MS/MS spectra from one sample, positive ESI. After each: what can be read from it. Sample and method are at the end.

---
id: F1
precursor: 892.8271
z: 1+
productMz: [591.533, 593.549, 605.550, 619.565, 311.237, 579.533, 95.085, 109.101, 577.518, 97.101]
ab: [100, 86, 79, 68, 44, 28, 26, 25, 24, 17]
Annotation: triacylglycerol; TG 53:1; C56H106O6; [M+NH4]+. Observed at 4332 s.
Annotated peaks: 95.085: C7H11+ | 97.101: C7H13+ | 109.101: C8H13+ | 311.237: C22H31O+ | 577.518: C37H69O4+ | 579.533: C37H71O4+ | 591.533: C38H71O4+ | 593.549: C38H73O4+ | 605.550: C39H73O4+ | 619.565: C40H75O4+

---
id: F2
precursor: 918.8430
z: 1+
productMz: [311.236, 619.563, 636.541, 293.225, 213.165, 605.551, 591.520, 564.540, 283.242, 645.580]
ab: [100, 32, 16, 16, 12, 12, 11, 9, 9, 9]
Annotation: Ion formula probably C58H112NO6+. Observed at 4333 s.
Annotated peaks: 283.242: C21H31+ | 293.225: C22H29+ | 311.236: C22H31O+ | 591.520: C37H69NO4+• | 605.551: C39H73O4+ | 619.563: C40H75O4+ | 645.580: C42H77O4+

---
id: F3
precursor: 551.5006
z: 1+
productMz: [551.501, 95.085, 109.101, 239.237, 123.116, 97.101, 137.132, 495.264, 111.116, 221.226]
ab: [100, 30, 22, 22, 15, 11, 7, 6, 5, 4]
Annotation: Composition C35H67O4+; not identified further. Class: Glycerolipids. Observed at 4335 s.
Annotated peaks: 95.085: C7H11+ | 97.101: C7H13+ | 109.101: C8H13+ | 111.116: C8H15+ | 123.116: C9H15+ | 137.132: C10H17+ | 221.226: C16H29+ | 239.237: C16H31O+ | 551.501: precursor

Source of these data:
Source: Homo sapiens
Instrument: LTQ Orbitrap Velos
Preparation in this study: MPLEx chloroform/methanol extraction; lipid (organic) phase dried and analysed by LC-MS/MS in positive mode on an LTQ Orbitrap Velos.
Material: Calu-3 2B4 cells
Time: 7 hours
Method: lipidomics, positive mode
Treatment: MERS-CoV delta35 mutant infection
Study: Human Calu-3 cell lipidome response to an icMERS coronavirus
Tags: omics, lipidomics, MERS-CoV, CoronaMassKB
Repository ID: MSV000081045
